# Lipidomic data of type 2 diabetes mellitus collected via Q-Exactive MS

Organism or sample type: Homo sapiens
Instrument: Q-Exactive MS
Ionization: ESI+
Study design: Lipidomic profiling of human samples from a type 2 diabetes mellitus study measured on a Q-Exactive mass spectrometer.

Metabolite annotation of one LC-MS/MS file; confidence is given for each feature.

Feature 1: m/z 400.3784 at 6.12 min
m/z 57.071=11 <C4H9+>, 58.066=3, 59.061=4, 70.066=3, 71.086=4 <C5H11+>, 72.081=24 <C4H10N+>, 74.061=12 <C3H8NO+>, 86.097=25 <C5H12N+>, 102.055=5 <C4H8NO2+>, 117.055=4, 120.066=25 <C4H10NO3+>, 324.362=97 <C22H46N+ loss of C2H4O3>, 325.365=4, 400.378=100 <C24H50NO3+ precursor>.
-> Ion formula C24H50NO3+; adduct and structure open.

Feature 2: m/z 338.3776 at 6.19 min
m/z 55.055=6 <C4H7+>, 57.071=10 <C4H9+>, 69.071=18 <C5H9+>, 71.086=8 <C5H11+>, 81.070=5 <C6H9+>, 83.086=15 <C6H11+>, 85.102=5 <C6H13+>, 95.086=6 <C7H11+>, 97.102=13 <C7H13+>, 109.102=4 <C8H13+>, 111.117=6 <C8H15+>, 254.283=6, 321.314=6, 338.378=100 <C23H48N+ precursor>.
-> Ion formula C23H48N+; adduct and structure open.

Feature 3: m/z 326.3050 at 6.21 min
m/z 57.071=9 <C4H9+>, 58.066=8 <C3H8N+>, 60.045=87 <C2H6NO+>, 71.086=9 <C5H11+>, 81.070=8 <C6H9+>, 92.022=6, 95.086=8 <C7H11+>, 98.984=18, 241.271=5, 267.267=16, 282.280=8 <C18H36NO+ loss of C2H4O>, 284.294=38, 285.298=11, 326.305=100 <C20H40NO2+ precursor>.
-> Ion formula C20H40NO2+; adduct and structure open.

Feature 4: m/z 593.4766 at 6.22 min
m/z 67.055=83 <C5H7+>, 69.071=47 <C5H9+>, 81.070=99 <C6H9+>, 83.086=36 <C6H11+>, 92.019=33, 93.070=47 <C7H9+>, 95.086=100 <C7H11+>, 97.102=41 <C7H13+>, 109.101=40 <C8H13+>, 121.101=45 <C9H13+>, 195.036=33, 279.232=51 <C18H31O2+>, 557.455=47, 575.467=57 <C36H63O5+ loss of H2O>.
-> Ion formula probably C36H65O6+.

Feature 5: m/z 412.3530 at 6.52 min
m/z 101.071=2, 104.071=53 <C4H10NO2+>, 128.082=7 <C5H10N3O+>, 146.092=100 <C5H12N3O2+>, 147.096=2, 217.018=4, 218.021=4, 284.294=3, 412.352=64 <C23H46N3O3+ precursor>.
-> C23H46N3O3+; most likely C23H45N3O3 as [M+H]+. No structure assigned.
Possible structures for C23H45N3O3 [M+H]+ (probability): CCCCCCCCCCCCCCCCCC(=O)NC(=N)N(C)CC(=O)OC (in silico) 0.13; CCCCCCCCCCCCCCCCCC(=O)N(CCCC(=O)O)C(=N)N (in silico) 0.03; something else 0.84

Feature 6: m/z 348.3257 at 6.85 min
m/z 55.055=3 <C4H7+>, 67.055=3 <C5H7+>, 69.071=21 <C5H9+>, 81.070=4 <C6H9+>, 84.081=7 <C5H10N+>, 86.060=5 <C4H8NO+>, 86.097=48 <C5H12N+>, 95.086=4 <C7H11+>, 107.070=4, 112.076=32 <C6H10NO+>, 154.122=4 <C9H16NO+>, 168.138=2, 182.153=3, 348.325=100 <C23H42NO+ precursor>.
-> Ion formula C23H42NO+; adduct and structure open.

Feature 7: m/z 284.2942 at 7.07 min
m/z 57.071=7 <C4H9+>, 60.045=15 <C2H6NO+>, 67.055=2 <C5H7+>, 69.070=2 <C5H9+>, 71.086=3 <C5H11+>, 92.021=4, 116.968=11, 150.956=3, 189.160=2, 193.002=3, 207.114=2, 217.018=2, 224.056=2, 284.294=100 <C18H38NO+ precursor>.
-> C18H38NO+; most likely C18H37NO as [M+H]+. No structure assigned.
Possible structures for C18H37NO [M+H]+ (probability): N-hexadecylacetamide, CCCCCCCCCCCCCCCCNC(C)=O 0.24; something else 0.76

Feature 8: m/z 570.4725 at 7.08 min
m/z 67.055=28 <C5H7+>, 69.071=31 <C5H9+>, 81.071=54 <C6H9+>, 83.086=38 <C6H11+>, 95.086=45 <C7H11+>, 97.102=29 <C7H13+>, 109.101=23 <C8H13+>, 111.044=67 <C6H7O2+>, 115.075=24 <C6H11O2+>, 129.054=31 <C6H9O3+>, 143.070=25 <C7H11O3+>, 393.300=36, 517.426=35 <C33H57O4+ loss of 2 H2O + NH3>, 535.435=100 <C33H59O5+ loss of H2O + NH3>.
-> Formula C33H60O6 ([M+NH4]+), rings plus double bonds: 4. No structure assigned.

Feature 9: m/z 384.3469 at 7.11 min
m/z 55.055=4, 57.071=6 <C4H9+>, 71.086=4 <C5H11+>, 72.081=100 <C4H10N+>, 81.070=4 <C6H9+>, 85.102=3, 95.086=4 <C7H11+>, 100.076=2, 103.076=3, 118.086=63 <C5H12NO2+>, 338.343=3, 384.344=7 <C23H46NO3+ precursor>.
-> C23H46NO3+; most likely C23H45NO3 as [M+H]+. No structure assigned.
Possible structures for C23H45NO3 [M+H]+ (probability): 2-(octadecanoylamino)pentanoic acid, CCCCCCCCCCCCCCCCCC(=O)NC(CCC)C(=O)O 0.07; N-Stearoyl valine, CCCCCCCCCCCCCCCCCC(=O)NC(C(=O)O)C(C)C 0.04; something else 0.89

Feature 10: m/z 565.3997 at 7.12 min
m/z 116.968=8, 120.081=100 <C8H10N+>, 121.084=3, 180.102=43 <C10H14NO2+>, 195.036=13, 358.310=2, 371.054=3, 386.305=4.
-> C35H53N2O4+; most likely C35H52N2O4 as [M+H]+. No structure assigned. Likely class: Carboxylic acids and derivatives.
Possible structures for C35H52N2O4 [M+H]+ (probability): CCCCCCCCCCCCCCCC(=O)NC(Cc1ccccc1)C(=O)NC(Cc1ccccc1)C(=O)OC (in silico) 0.19; something else 0.81

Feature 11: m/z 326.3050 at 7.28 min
m/z 57.071=36 <C4H9+>, 69.071=12 <C5H9+>, 70.066=14 <C4H8N+>, 71.086=34 <C5H11+>, 85.065=53 <C5H9O+>, 85.102=17 <C6H13+>, 88.076=12 <C4H10NO+>, 98.985=61, 102.092=13 <C5H12NO+>, 240.268=52, 242.247=26, 256.263=100 <C16H34NO+ loss of C4H6O>, 284.295=40 <C18H38NO+ loss of C2H2O>, 326.304=52 <C20H40NO2+ precursor>.
-> Ion formula C20H40NO2+; adduct and structure open.

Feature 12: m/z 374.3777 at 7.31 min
m/z 69.071=1, 92.022=1, 95.086=1 <C7H11+>, 108.081=2 <C7H10N+>, 119.085=3 <C9H11+>, 121.089=7 <C8H11N+•>, 134.096=20 <C9H12N+>, 135.104=2, 136.112=4 <C9H14N+>, 148.112=1 <C10H14N+>, 190.159=1 <C13H20N+>, 239.000=1, 344.330=2, 374.378=100 <C26H48N+ precursor>.
-> Ion formula C26H48N+; adduct and structure open.

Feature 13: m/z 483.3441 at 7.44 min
m/z 57.071=8 <C4H9+>, 67.055=2 <C5H7+>, 71.086=17 <C5H11+>, 85.102=9 <C6H13+>, 92.019=3, 92.024=3, 95.086=3 <C7H11+>, 101.060=7 <C5H9O2+>, 111.044=7 <C6H7O2+>, 129.055=6 <C6H9O3+>, 147.065=3 <C6H11O4+>, 246.159=7, 260.175=17, 483.343=100 <C29H48NaO4+ precursor>.
-> Ion formula C29H48NaO4+; adduct and structure open. This ion alone may not settle the call.

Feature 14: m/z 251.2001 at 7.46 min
m/z 67.055=84 <C5H7+>, 79.055=17 <C6H7+>, 81.070=100 <C6H9+>, 92.020=14, 93.070=26 <C7H9+>, 95.086=66 <C7H11+>, 107.086=28 <C8H11+>, 109.101=25 <C8H13+>, 121.101=34 <C9H13+>, 123.117=22 <C9H15+>, 135.117=24 <C10H15+>, 163.111=14 <C11H15O+ loss of C5H12O>, 181.122=14 <C11H17O2+ loss of C5H10>, 251.200=42 <C16H27O2+ precursor>.
-> Ion formula C16H27O2+; adduct and structure open.

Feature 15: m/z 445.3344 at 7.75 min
m/z 57.071=12 <C4H9+>, 71.050=9 <C4H7O+>, 71.086=18 <C5H11+>, 73.029=7 <C3H5O2+>, 77.006=13 <C2H5OS+>, 85.102=12 <C6H13+>, 97.102=6 <C7H13+>, 103.022=52 <C4H7OS+>, 105.001=100 <C3H5O2S+>, 111.117=4 <C8H15+>, 123.011=10 <C3H7O3S+>, 175.042=5 <C7H11O3S+>, 357.282=4, 375.292=7 <C21H43O3S+ loss of C4H6O>.
-> Level 4: C25H49O4S+.

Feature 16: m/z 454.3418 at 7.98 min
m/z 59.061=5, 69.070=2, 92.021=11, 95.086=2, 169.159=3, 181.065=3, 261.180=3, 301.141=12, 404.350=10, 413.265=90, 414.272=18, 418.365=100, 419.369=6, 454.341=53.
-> Unassigned.

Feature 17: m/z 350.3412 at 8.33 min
m/z 69.071=11 <C5H9+>, 83.022=3, 83.086=2 <C6H11+>, 84.081=3 <C5H10N+>, 86.060=1, 86.097=27 <C5H12N+>, 92.023=2, 112.076=23 <C6H10NO+>, 133.104=3, 154.122=3 <C9H16NO+>, 168.138=3 <C10H18NO+>, 171.120=4, 182.154=2 <C11H20NO+>, 350.341=100 <C23H44NO+ precursor>.
-> Ion formula C23H44NO+; adduct and structure open. Likely class: Piperidines.

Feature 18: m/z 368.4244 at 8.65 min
m/z 57.071=4 <C4H9+>, 60.082=6 <C3H10N+>, 71.086=4 <C5H11+>, 83.086=1 <C6H11+>, 85.102=1 <C6H13+>, 282.314=1, 298.310=3, 326.341=1, 368.425=100 <C25H54N+ precursor>.
-> Ion formula C25H54N+; adduct and structure open.
Possible structures (probability): docosyl(trimethyl)azanium, CCCCCCCCCCCCCCCCCCCCCC[N+](C)(C)C as [M]+ 0.07; N-propan-2-yldocosan-1-amine, CCCCCCCCCCCCCCCCCCCCCCNC(C)C as [M+H]+ 0.05; something else 0.88

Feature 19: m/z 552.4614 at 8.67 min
m/z 69.071=20 <C5H9+>, 81.070=29 <C6H9+>, 83.086=23 <C6H11+>, 93.070=18 <C7H9+>, 95.086=28 <C7H11+>, 97.102=15 <C7H13+>, 101.060=25 <C5H9O2+>, 109.101=14 <C8H13+>, 111.044=22 <C6H7O2+>, 121.101=17 <C9H13+>, 133.101=15 <C10H13+>, 517.425=17 <C33H57O4+ loss of H2O + NH3>, 535.436=100 <C33H59O5+ loss of NH3>, 536.440=17.
-> Ion formula probably C33H62NO5+.

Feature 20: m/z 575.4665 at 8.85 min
m/z 67.055=29 <C5H7+>, 69.071=20 <C5H9+>, 81.070=43 <C6H9+>, 83.086=31 <C6H11+>, 95.086=28 <C7H11+>, 97.102=63 <C7H13+>, 107.086=29 <C8H11+>, 125.096=49 <C8H13O+>, 189.112=30 <C9H17O4+>, 382.440=34, 539.448=25 <C36H59O3+ loss of 2 H2O>, 557.456=67 <C36H61O4+ loss of H2O>, 558.463=36, 575.467=100 <C36H63O5+ precursor>.
-> Ion formula probably C36H63O5+.

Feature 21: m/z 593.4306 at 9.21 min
m/z 86.097=2, 104.107=13 <C5H14NO+>, 116.968=2, 120.081=100 <C8H10N+>, 121.084=3, 180.102=42 <C10H14NO2+>, 181.105=2, 184.073=3, 195.036=3, 386.339=2, 414.337=3.
-> C37H57N2O4+; most likely C37H56N2O4 as [M+H]+. No structure assigned. Likely class: Carboxylic acids and derivatives.
Possible structures for C37H56N2O4 [M+H]+ (probability): CCCCCCCCCCCCCCCCCC(=O)NC(Cc1ccccc1)C(=O)NC(Cc1ccccc1)C(=O)OC (in silico) 0.15; something else 0.85

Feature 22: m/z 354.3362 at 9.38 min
m/z 55.055=6 <C4H7+>, 57.071=13 <C4H9+>, 59.050=22 <C3H7O+>, 60.045=30 <C2H6NO+>, 71.086=12 <C5H11+>, 85.065=75 <C5H9O+>, 85.102=6 <C6H13+>, 87.045=13 <C4H7O2+>, 103.076=100 <C5H11O2+>, 119.070=5, 175.132=7, 270.279=58, 284.295=5 <C18H38NO+ loss of C4H6O>, 354.336=7 <C22H44NO2+ precursor>.
-> Ion formula C22H44NO2+; adduct and structure open.

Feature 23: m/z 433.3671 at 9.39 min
m/z 57.071=42 <C4H9+>, 69.071=25 <C5H9+>, 71.086=100 <C5H11+>, 83.086=8 <C6H11+>, 85.102=80 <C6H13+>, 89.060=21, 92.020=9, 149.023=98, 151.075=44 <C9H11O2+>, 167.070=17 <C9H11O3+>, 191.106=8 <C12H15O2+>, 239.000=20, 416.365=17 <C28H48O2+•>, 433.367=16 <C28H49O3+ precursor>.
-> Ion formula C28H49O3+; adduct and structure open.
Possible structures for C28H48O3 [M+H]+ (probability): beta-Tocopheryl quinone, CC1=CC(=O)C(C)=C(CCC(C)(O)CCCC(C)CCCC(C)CCCC(C)C)C1=O 0.11; CC1=C(C)C2(O)OC(C)(CCCC(C)CCCC(C)CCCC(C)C)CCC2=CC1=O 0.11; gamma-tocopherylquinone, CC1=C(C)C(=O)C(CCC(C)(O)CCCC(C)CCCC(C)CCCC(C)C)=CC1=O 0.06; something else 0.72

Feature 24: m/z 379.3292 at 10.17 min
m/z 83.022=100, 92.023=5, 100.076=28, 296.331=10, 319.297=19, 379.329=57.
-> Unassigned.

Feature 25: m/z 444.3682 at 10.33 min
m/z 58.066=6, 71.050=100 <C4H7O+>, 73.029=10 <C3H5O2+>, 75.045=45 <C3H7O2+>, 85.065=65 <C5H9O+>, 92.022=21, 95.086=5 <C7H11+>, 99.081=10 <C6H11O+>, 281.148=5, 296.332=47 <C20H42N+>, 309.278=6, 339.337=21, 368.354=34 <C23H46NO2+ loss of C2H4O3>, 444.368=62 <C25H50NO5+ precursor>.
-> The ion is best explained as C25H50NO5+.

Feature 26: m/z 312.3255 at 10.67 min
m/z 57.071=9 <C4H9+>, 58.066=4 <C3H8N+>, 69.071=5 <C5H9+>, 71.086=9 <C5H11+>, 76.076=11 <C3H10NO+>, 83.086=3 <C6H11+>, 85.102=3 <C6H13+>, 92.020=7, 95.086=4 <C7H11+>, 97.101=7 <C7H13+>, 268.301=3 <C18H38N+ loss of C2H4O>, 282.316=18 <C19H40N+ loss of CH2O>, 283.320=3, 312.326=100 <C20H42NO+ precursor>.
-> Ion formula C20H42NO+; adduct and structure open.

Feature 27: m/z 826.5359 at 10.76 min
m/z 60.081=4, 71.074=4, 86.097=33 <C5H12N+>, 92.022=5, 104.107=5 <C5H14NO+>, 125.000=10, 146.982=19 <C2H5NaO4P+>, 184.073=100, 643.468=11 <C34H69NaO7P+>, 767.456=6, 808.579=6, 826.533=19 <C46H78NNaO8P+ precursor>.
-> Ion formula C46H78NNaO8P+; adduct and structure open. Likely class: Glycerophospholipids. This ion alone may not settle the call.

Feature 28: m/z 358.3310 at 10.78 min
m/z 57.071=2, 58.066=100 <C3H8N+>, 61.011=12, 69.071=3, 71.086=3, 89.006=6, 92.021=6, 282.315=82, 283.318=3, 358.332=3 <C21H44NO3+ precursor>.
-> Ion formula C21H44NO3+; adduct and structure open.

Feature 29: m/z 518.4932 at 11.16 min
m/z 55.055=12 <C4H7+>, 67.055=26 <C5H7+>, 69.071=20 <C5H9+>, 79.055=15 <C6H7+>, 81.070=26 <C6H9+>, 83.086=10 <C6H11+>, 92.021=7, 93.070=9 <C7H9+>, 95.086=23 <C7H11+>, 109.102=12 <C8H13+>, 262.253=52 <C18H32N+>, 280.263=34 <C18H34NO+>, 500.484=39 <C34H62NO+ loss of H2O>, 518.493=100 <C34H64NO2+ precursor>.
-> C34H64NO2+; most likely C34H65NO3 as [M+H-H2O]+. No structure assigned.

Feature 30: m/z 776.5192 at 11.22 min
m/z 67.055=11 <C5H7+>, 71.073=8, 71.086=10 <C5H11+>, 81.070=9 <C6H9+>, 86.097=62 <C5H12N+>, 91.055=12 <C7H7+>, 92.022=13, 146.982=100 <C2H5NaO4P+>, 184.073=36, 285.243=11 <C17H33O3+>, 593.453=44, 594.454=9, 717.446=21 <C39H67NaO8P+ loss of C3H9N>, 776.518=84 <C42H76NNaO8P+ precursor>.
-> C42H76NNaO8P+; most likely C42H76NO8P as [M+Na]+. No structure assigned.

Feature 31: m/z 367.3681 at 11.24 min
m/z 57.071=2, 58.066=5 <C3H8N+>, 69.071=2, 70.066=21 <C4H8N+>, 101.060=6, 282.315=100 <C19H40N+ loss of C4H7NO>, 308.331=7 <C21H42N+ loss of C2H5NO>, 324.362=20, 325.366=2, 326.341=45.
-> Ion formula C23H47N2O+; adduct and structure open.

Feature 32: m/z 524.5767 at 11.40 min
m/z 55.055=1 <C4H7+>, 57.071=3 <C4H9+>, 58.066=7 <C3H8N+>, 69.071=4 <C5H9+>, 71.086=3 <C5H11+>, 83.086=2 <C6H11+>, 92.023=3, 104.107=1 <C5H14NO+>, 184.074=3, 256.300=4 <C17H38N+>, 483.346=3, 506.566=13 <C35H72N+ loss of H2O>, 507.570=2, 524.576=100 <C35H74NO+ precursor>.
-> C35H74NO+; most likely C35H73NO as [M+H]+. No structure assigned.
Possible structures for C35H73NO [M+H]+ (probability): 18-(heptadecylamino)octadecan-7-ol, CCCCCCCCCCCCCCCCCNCCCCCCCCCCCC(O)CCCCCC 0.08; CCCCCCCCCCCCCCCCCNCC(O)CCCCCCCCCCCCCCCC (in silico) 0.07; something else 0.85

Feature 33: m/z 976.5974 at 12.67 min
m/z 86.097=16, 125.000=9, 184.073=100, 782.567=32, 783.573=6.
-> Not annotated.
